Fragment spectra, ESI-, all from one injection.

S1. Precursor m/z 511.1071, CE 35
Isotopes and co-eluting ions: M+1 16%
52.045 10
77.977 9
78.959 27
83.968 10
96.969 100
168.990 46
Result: Ion C15H28O17P-, likely [M-H]- of C15H29O17P; structure open. tR 6.2 min.
Peaks: 78.959 = O3P-; 96.969 = H2O4P-; 168.990 = C3H6O6P-

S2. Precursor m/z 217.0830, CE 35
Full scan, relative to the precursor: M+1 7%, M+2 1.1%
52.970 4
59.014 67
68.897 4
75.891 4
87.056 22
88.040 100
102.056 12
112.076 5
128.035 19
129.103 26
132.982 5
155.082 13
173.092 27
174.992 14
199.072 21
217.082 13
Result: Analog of Val-Glu (CC(C)C(N)C(=O)NC(CCC(=O)O)C(=O)O); mass difference -28.0313, -C2H4. Formula C8H14N2O5, [M-H]-. Treat the relationship as a lead only. tR 6.2 min.
Peaks: 59.014 = C2H3O2-; 87.056 = C3H7N2O-; 88.040 = C3H6NO2-; 102.056 = C4H8NO2-; 128.035 = C5H6NO3- loss of C3H7NO2; 129.103 = C6H13N2O- loss of C2O4; 155.082 = C7H11N2O2- loss of CH2O3; 173.092 = C7H13N2O3- loss of CO2; 199.072 = C8H11N2O4- loss of H2O; 217.082 = C8H13N2O5- precursor

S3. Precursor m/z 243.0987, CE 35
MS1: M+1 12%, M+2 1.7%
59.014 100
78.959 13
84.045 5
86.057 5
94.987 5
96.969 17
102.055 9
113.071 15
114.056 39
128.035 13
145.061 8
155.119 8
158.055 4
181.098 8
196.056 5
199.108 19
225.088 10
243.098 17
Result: Ion C10H15N2O5-, likely [M-H]- of C10H16N2O5; structure open. Class: Carboxylic acids and derivatives. tR 6.3 min.
Possible structures for C10H16N2O5 [M-H]- (probability): 0.17 Prolylglutamic acid, O=C(O)CCC(NC(=O)C1CCCN1)C(=O)O; 0.04 Glu-Pro, NC(CCC(=O)O)C(=O)N1CCCC1C(=O)O; 0.79 none of these
Peaks: 59.014 = C2H3O2-; 84.045 = C4H6NO-; 102.055 = C4H8NO2-; 113.071 = C5H9N2O-; 114.056 = C5H8NO2-; 128.035 = C5H6NO3-; 145.061 = C5H9N2O3- loss of C5H6O2; 155.119 = C8H15N2O- loss of C2O4; 181.098 = C9H13N2O2- loss of CH2O3; 199.108 = C9H15N2O3- loss of CO2; 225.088 = C10H13N2O4- loss of H2O; 243.098 = C10H15N2O5- precursor

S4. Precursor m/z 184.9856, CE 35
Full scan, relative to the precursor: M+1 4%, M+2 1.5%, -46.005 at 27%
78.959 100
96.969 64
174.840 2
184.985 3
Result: The ion is C3H6O7P-. tR 6.4 min.
Peaks: 78.959 = O3P-; 96.969 = H2O4P- loss of C3H4O3; 184.985 = C3H6O7P- precursor

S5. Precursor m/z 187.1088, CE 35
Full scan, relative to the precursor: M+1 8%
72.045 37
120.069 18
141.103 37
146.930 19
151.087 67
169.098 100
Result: The ion is C8H15N2O3-. tR 6.5 min.
Peaks: 72.045 = C3H6NO-; 120.069 = C7H8N2-•; 141.103 = C7H13N2O- loss of CH2O2; 151.087 = C8H11N2O- loss of 2 H2O; 169.098 = C8H13N2O2- loss of H2O

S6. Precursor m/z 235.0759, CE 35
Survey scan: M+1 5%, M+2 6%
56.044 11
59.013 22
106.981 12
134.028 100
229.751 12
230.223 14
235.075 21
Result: Ion C8H15N2O4S-, likely [M-H]- of C8H16N2O4S; structure open. tR 6.9 min.
Possible structures for C8H16N2O4S [M-H]- (probability): 0.39 homolanthionine, NC(CCSCCC(N)C(=O)O)C(=O)O; 0.03 NC(CCSCCNCC(=O)O)C(=O)O; 0.58 none of these
Peaks: 59.013 = C2H3O2-; 106.981 = C2H3O3S-; 134.028 = C4H8NO2S-; 235.075 = C8H15N2O4S- precursor

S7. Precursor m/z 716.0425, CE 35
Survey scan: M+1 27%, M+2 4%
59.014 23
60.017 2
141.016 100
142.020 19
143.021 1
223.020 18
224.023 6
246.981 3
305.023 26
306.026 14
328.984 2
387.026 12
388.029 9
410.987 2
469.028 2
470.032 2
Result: Unknown. tR 7.5 min.

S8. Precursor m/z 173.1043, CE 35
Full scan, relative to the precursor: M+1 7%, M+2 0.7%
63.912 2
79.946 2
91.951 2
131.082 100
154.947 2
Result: Ion C6H13N4O2-, likely [M-H]- of C6H14N4O2; structure open. tR 8.7 min.
Possible structures for C6H14N4O2 [M-H]- (probability): 0.32 Arginine, NC(N)=NCCCC(N)C(=O)O; 0.68 none of these
Peaks: 131.082 = C5H11N2O2- loss of CH2N2

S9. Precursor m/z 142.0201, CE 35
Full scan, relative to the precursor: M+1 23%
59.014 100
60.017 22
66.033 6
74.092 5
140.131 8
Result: No confident match or formula. tR 11.2 min.

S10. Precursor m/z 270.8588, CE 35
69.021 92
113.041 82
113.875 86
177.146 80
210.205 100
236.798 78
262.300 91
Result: Unknown. tR 14.4 min.

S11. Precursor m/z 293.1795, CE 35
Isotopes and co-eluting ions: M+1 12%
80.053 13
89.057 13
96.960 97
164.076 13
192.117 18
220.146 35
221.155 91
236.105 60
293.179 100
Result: Myristyl sulfate, C14H30O4S, [M-H]-, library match (level 2). SMILES CCCCCCCCCCCCCCOS(=O)(=O)O Chain isomers are possible. Class: Organic acids and derivatives / Organic sulfuric acids and derivatives. tR 19.5 min.
Peaks: 96.960 = HO4S-; 221.155 = C14H21O2- loss of H8O2S; 293.179 = C14H29O4S- precursor

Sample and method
Sample origin: Vibrio cholerae
MS platform: Thermo Fusion Orbitrap
Study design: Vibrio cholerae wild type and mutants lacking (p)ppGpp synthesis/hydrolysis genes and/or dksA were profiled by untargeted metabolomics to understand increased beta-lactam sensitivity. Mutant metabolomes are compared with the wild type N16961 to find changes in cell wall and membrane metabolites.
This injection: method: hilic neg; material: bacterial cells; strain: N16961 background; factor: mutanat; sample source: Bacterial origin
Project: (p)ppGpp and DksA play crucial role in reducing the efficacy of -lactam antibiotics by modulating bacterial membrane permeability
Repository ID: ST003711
